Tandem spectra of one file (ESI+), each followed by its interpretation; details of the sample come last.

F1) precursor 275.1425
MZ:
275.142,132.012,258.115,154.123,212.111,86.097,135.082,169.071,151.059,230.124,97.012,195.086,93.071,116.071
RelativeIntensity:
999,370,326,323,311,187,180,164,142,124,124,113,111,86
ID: C12H23N2O3S+; most likely C12H22N2O3S as [M+H]+. No structure assigned. Likely class: Carboxylic acids and derivatives. Confidence 0.79. Elutes at 1.9 min.
Annotated peaks: m/z 86.097 C5H12N+ (loss of C7H11NO3S); m/z 93.071 C7H9+ (loss of C5H14N2O3S); m/z 97.012 C5H5S+ (loss of C7H18N2O3); m/z 116.071 C5H10NO2+ (loss of C7H13NOS); m/z 132.012 C4H6NO2S+ (loss of C8H17NO); m/z 154.123 C9H16NO+ (loss of C3H7NO2S); m/z 212.111 C11H18NOS+ (loss of CH5NO2); m/z 258.115 C12H20NO3S+ (loss of NH3); m/z 275.142 C12H23N2O3S+ precursor
Ranked candidates for C12H22N2O3S [M+H]+: NC(=O)CCCCCCCC1NC(C(=O)O)CS1 (in silico), p=0.13; none of these, p=0.87

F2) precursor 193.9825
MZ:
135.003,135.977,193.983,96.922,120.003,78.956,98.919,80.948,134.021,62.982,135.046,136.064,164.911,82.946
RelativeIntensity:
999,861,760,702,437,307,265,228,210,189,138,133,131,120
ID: No confident match or formula. Elutes at 0.3 min.

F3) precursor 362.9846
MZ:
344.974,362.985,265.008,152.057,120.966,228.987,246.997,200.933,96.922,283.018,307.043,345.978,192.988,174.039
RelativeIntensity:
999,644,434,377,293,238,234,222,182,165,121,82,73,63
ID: C6H14NaO12P2+; most likely C6H14O12P2 as [M+Na]+. No structure assigned. Likely class: Organooxygen compounds. Confidence 0.95. Elutes at 0.5 min.
Annotated peaks: m/z 192.988 C3H7NaO6P+ (loss of C3H7O6P); m/z 200.933 H4NaO7P2+ (loss of C6H10O5); m/z 228.987 CH11O9P2+ (loss of C5H3NaO3); m/z 265.008 C6H11NaO8P+ (loss of H3PO4); m/z 283.018 C6H13NaO9P+ (loss of HPO3); m/z 344.974 C6H12NaO11P2+ (loss of H2O); m/z 362.985 C6H14NaO12P2+ precursor
Ranked candidates for C6H14O12P2 [M+Na]+: 1,6-di-O-phosphono-fructose, O=C(COP(=O)(O)O)C(O)C(O)C(O)COP(=O)(O)O, p=0.43; O=P(O)(O)OCC1OC(O)(CO)C(OP(=O)(O)O)C1O, p=0.06; Fosfructose, O=P(O)(O)OCC1OC(O)(COP(=O)(O)O)C(O)C1O, p=0.06; O=CC(O)(COP(=O)(O)O)C(O)C(O)COP(=O)(O)O, p=0.06; O=C(COP(=O)(O)O)C(O)C(O)C(CO)OP(=O)(O)O, p=0.03; none of these, p=0.36

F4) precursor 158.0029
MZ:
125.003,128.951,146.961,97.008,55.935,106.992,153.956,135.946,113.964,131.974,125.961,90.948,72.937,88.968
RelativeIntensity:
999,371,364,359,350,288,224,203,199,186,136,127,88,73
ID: Not annotated. Elutes at 1.5 min.

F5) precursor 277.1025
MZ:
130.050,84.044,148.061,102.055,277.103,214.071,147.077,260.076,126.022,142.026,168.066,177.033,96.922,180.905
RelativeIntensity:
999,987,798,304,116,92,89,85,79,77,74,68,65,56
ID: .gamma.-Glutamyl-L-glutamic Acid, C10H16N2O7, [M+H]+, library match (level 2). SMILES NC(CCC(=O)NC(CCC(=O)O)C(=O)O)C(=O)O. Elutes at 0.4 min.
Annotated peaks: m/z 84.044 C4H6NO+ (loss of C6H11NO6); m/z 102.055 C4H8NO2+ from *CCC(N)C(=O)O; m/z 130.050 C5H8NO3+ from *C(=O)CCC(N)C(=O)O; m/z 147.077 C5H11N2O3+ from *NC(=O)CCC(N)C(=O)O; m/z 148.061 C5H10NO4+ from *NC(CCC(=O)O)C(=O)O; m/z 168.066 C8H10NO3+ (loss of C2H7NO4); m/z 214.071 C9H12NO5+ (loss of CH5NO2); m/z 260.076 C10H14NO7+ (loss of NH3); m/z 277.103 C10H17N2O7+ precursor

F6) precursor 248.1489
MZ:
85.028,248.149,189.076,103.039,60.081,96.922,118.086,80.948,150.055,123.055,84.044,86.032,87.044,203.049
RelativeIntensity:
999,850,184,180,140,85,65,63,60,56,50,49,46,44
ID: CAR 4:0;O, C11H21NO5, [M+H]+; acylcarnitine by its class-specific fragments. Elutes at 0.4 min.
Annotated peaks: m/z 60.081 C3H10N+ (loss of C8H12O5); m/z 84.044 C4H6NO+ (loss of C7H16O4); m/z 85.028 C4H5O2+ (loss of C7H17NO3); m/z 87.044 C4H7O2+ (loss of C7H15NO3); m/z 103.039 C4H7O3+ (loss of C7H15NO2); m/z 118.086 C5H12NO2+ (loss of C6H10O3); m/z 150.055 C8H8NO2+ (loss of C3H14O3); m/z 189.076 C8H13O5+ (loss of C3H9N); m/z 248.149 C11H22NO5+ precursor

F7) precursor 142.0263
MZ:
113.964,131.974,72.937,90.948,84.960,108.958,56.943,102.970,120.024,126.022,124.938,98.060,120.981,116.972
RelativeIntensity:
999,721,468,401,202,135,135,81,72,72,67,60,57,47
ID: No annotation. Elutes at 0.6 min.

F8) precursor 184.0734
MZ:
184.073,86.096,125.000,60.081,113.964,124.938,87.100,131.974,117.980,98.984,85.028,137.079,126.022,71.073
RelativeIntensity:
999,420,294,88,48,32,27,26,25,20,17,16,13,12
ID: Putatively Phosphocholine (C5H14NO4P, [M+H]+): O=P([O-])(O)OCC[N+](C)(C)C. Class: Organic nitrogen compounds > Organonitrogen compounds. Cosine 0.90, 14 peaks. Elutes at 0.8 min.
Annotated peaks: m/z 60.081 C3H10N+ protonated trimethylamine; m/z 86.096 C5H12N+ (loss of H3PO4); m/z 98.984 H4O4P+ (loss of C5H11N); m/z 125.000 C2H6O4P+ (loss of C3H9N); m/z 184.073 C5H15NO4P+ precursor

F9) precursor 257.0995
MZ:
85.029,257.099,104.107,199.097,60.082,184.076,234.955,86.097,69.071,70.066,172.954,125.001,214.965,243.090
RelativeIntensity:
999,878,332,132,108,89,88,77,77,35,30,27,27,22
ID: C10H18NaO6+; most likely C10H18O6 as [M+Na]+. No structure assigned. Another ion of the same compound would help confirm this. Confidence 0.93. Elutes at 1.9 min.
Annotated peaks: m/z 69.071 C5H9+ (loss of C5H9NaO6); m/z 85.029 C4H5O2+ (loss of C6H13NaO4); m/z 199.097 C10H15O4+ (loss of H3NaO2); m/z 257.099 C10H18NaO6+ precursor

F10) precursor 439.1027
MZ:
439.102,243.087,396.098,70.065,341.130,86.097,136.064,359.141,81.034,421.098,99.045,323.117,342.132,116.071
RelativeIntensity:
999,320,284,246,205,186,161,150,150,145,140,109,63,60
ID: Best ion formula, uncertain: C17H20N4O8P+. Likely class: Pteridines and derivatives. Confidence 0.90. Elutes at 1.9 min.
Annotated peaks: m/z 70.065 C4H8N+; m/z 81.034 C5H5O+; m/z 86.097 C5H12N+; m/z 99.045 C5H7O2+; m/z 116.071 C5H10NO2+; m/z 323.117 C15H20N2O4P+ (loss of C2N2O4); m/z 396.098 C16H19N3O7P+ (loss of HNCO); m/z 439.102 C17H20N4O8P+ precursor

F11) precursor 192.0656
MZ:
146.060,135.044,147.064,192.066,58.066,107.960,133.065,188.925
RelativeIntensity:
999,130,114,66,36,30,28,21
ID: C10H10NO3+; most likely C10H9NO3 as [M+H]+. No structure assigned. Confidence 0.96. Elutes at 1.7 min.
Annotated peaks: m/z 135.044 C8H7O2+ (loss of C2H3NO); m/z 146.060 C9H8NO+ (loss of CH2O2); m/z 192.066 C10H10NO3+ precursor
Ranked candidates for C10H9NO3 [M+H]+: (2-oxo-2,3-dihydro-1H-indol-3-yl)acetic acid, O=C(O)CC1C(O)=Nc2ccccc21, p=0.22; 3-oxo-2,4-dihydro-1H-quinoline-2-carboxylic acid, O=C(O)C1Nc2ccccc2CC1=O, p=0.06; 2-oxo-1,2,3,4-tetrahydroquinoline-4-carboxylic acid, O=C(O)C1CC(O)=Nc2ccccc21, p=0.03; 5-hydroxyindole-3-acetic acid, O=C(O)Cc1c[nH]c2ccc(O)cc12, p=0.03; none of these, p=0.66

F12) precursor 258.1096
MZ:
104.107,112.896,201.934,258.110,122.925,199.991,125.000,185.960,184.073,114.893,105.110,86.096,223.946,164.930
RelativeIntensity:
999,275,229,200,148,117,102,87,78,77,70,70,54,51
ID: Ion formula C8H21NO6P+; adduct and structure open. Likely class: Glycerophospholipids. Confidence 1.00. Elutes at 0.3 min.
Annotated peaks: m/z 86.096 C5H12N+ (loss of C3H9O6P); m/z 104.107 C5H14NO+ (loss of C3H7O5P); m/z 125.000 C2H6O4P+ (loss of C6H15NO2); m/z 184.073 C5H15NO4P+ (loss of C3H6O2); m/z 258.110 C8H21NO6P+ precursor

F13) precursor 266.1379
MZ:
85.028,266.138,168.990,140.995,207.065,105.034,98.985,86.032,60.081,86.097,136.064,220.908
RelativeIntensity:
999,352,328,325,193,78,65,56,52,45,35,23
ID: Ion formula C14H20NO4+; adduct and structure open. Confidence 1.00. Elutes at 1.7 min.
Annotated peaks: m/z 60.081 C3H10N+; m/z 85.028 C4H5O2+ (loss of C10H15NO2); m/z 86.097 C5H12N+ (loss of C9H8O4); m/z 105.034 C7H5O+ (loss of C7H15NO3); m/z 207.065 C11H11O4+ (loss of C3H9N); m/z 266.138 C14H20NO4+ precursor

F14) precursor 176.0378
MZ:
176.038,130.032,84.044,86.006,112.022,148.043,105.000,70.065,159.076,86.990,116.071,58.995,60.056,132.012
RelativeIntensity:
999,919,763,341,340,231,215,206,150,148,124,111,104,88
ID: Ion formula C6H10NO3S+; adduct and structure open. Likely class: Carboxylic acids and derivatives. Confidence 0.99. Elutes at 0.5 min.
Annotated peaks: m/z 58.995 C2H3S+ (loss of C4H7NO3); m/z 70.065 C4H8N+ (loss of C2H2O3S); m/z 84.044 C4H6NO+ (loss of C2H4O2S); m/z 86.006 C3H4NS+ (loss of C3H6O3); m/z 86.990 C3H3OS+ (loss of C3H7NO2); m/z 105.000 C3H5O2S+ (loss of C3H5NO); m/z 112.022 C5H6NS+ (loss of CH2O2 + H2O); m/z 116.071 C5H10NO2+ (loss of COS); m/z 130.032 C5H8NOS+ (loss of CH2O2); m/z 132.012 C4H6NO2S+ (loss of C2H4O); m/z 148.043 C5H10NO2S+ (loss of CO); m/z 176.038 C6H10NO3S+ precursor

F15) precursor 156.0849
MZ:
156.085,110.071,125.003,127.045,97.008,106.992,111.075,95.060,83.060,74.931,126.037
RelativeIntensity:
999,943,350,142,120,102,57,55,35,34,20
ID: Not annotated. Elutes at 0.6 min.

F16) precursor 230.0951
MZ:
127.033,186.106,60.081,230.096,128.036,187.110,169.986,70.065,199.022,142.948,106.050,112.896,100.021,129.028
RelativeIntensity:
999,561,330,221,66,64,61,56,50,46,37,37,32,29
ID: Level 2: Ergothioneine | C9H15N3O2S | [M+H]+ | C(Cc1c[nH]c(=S)[nH]1)(C(=O)[O-])[N+](C)(C)C. Compound class: Carboxylic acids and derivatives. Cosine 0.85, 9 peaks. Elutes at 0.4 min.
Annotated peaks: m/z 60.081 C3H10N+ protonated trimethylamine; m/z 100.021 C4H6NS+ (loss of C5H10N2O2); m/z 127.033 C5H7N2S+ (loss of C4H9NO2); m/z 186.106 C8H16N3S+ (loss of CO2); m/z 230.096 C9H16N3O2S+ precursor

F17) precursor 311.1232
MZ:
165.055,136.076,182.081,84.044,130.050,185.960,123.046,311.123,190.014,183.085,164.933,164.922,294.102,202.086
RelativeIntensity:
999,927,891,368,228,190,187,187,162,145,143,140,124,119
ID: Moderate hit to Glutamyltyrosine, NC(CCC(=O)NC(Cc1ccc(O)cc1)C(=O)O)C(=O)O; C14H18N2O6 as [M+H]+. The formula is firmer than the structure. Belongs to Carboxylic acids and derivatives. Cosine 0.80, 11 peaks. Elutes at 0.7 min.
Annotated peaks: m/z 84.044 C4H6NO+; m/z 130.050 C5H8NO3+ (loss of C9H11NO3); m/z 136.076 C8H10NO+ (loss of C6H9NO5); m/z 165.055 C9H9O3+ (loss of C5H10N2O3); m/z 182.081 C9H12NO3+ (loss of C5H7NO3); m/z 202.086 C12H12NO2+ (loss of C2H7NO4); m/z 311.123 C14H19N2O6+ precursor

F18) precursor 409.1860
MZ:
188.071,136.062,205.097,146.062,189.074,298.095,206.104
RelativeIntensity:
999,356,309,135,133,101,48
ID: Ion formula C22H25N4O4+; adduct and structure open. Likely class: Indoles and derivatives. Confidence 0.99. Elutes at 1.1 min.
Annotated peaks: m/z 188.071 C11H10NO2+; m/z 205.097 C11H13N2O2+; m/z 298.095 C16H14N2O4+•
Ranked candidates for C11H12N2O2 [2M+H]+: Tryptophan, NC(Cc1c[nH]c2ccccc12)C(=O)O, p=0.30; none of these, p=0.70

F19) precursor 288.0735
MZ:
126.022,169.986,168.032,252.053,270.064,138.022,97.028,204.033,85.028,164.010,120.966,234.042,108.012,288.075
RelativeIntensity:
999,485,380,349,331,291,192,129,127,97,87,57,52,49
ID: C8H18NO8S+; most likely C8H17NO8S as [M+H]+. No structure assigned. Confidence 0.94. Elutes at 0.7 min.
Annotated peaks: m/z 85.028 C4H5O2+; m/z 97.028 C5H5O2+ (loss of C3H13NO6S); m/z 108.012 C2H6NO2S+ (loss of C6H12O6); m/z 126.022 C2H8NO3S+ (loss of C6H10O5); m/z 138.022 C3H8NO3S+ (loss of C5H10O5); m/z 168.032 C4H10NO4S+ (loss of C4H8O4); m/z 204.033 C7H10NO4S+ (loss of CH8O4); m/z 234.042 C8H12NO5S+ (loss of 3 H2O); m/z 252.053 C8H14NO6S+ (loss of 2 H2O); m/z 270.064 C8H16NO7S+ (loss of H2O); m/z 288.075 C8H18NO8S+ precursor
Ranked candidates for C8H17NO8S [M+H]+: O=C(CNCCS(=O)(=O)O)C(O)C(O)C(O)CO, p=0.24; O=CC(NCCS(=O)(=O)O)C(O)C(O)C(O)CO (in silico), p=0.12; none of these, p=0.64

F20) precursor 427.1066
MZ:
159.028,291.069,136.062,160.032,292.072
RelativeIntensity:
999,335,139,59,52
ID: Unassigned. Elutes at 0.4 min.

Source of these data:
Sample origin: Mus musculus
Acquired on: Q-Exactive
Preparation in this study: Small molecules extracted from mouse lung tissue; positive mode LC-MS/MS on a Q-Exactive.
Treatment: air control
Genotype: LDLR knockout
Latitude and longitude as deposited: 32.84 N, 117.26 W
Setting: On counter
Time: 4 weeks
Medium: high-fat diet
Method: positive mode LC-MS/MS, Q-Exactive
Material: lung tissue
Project: Mouse Lung Tissue Extract
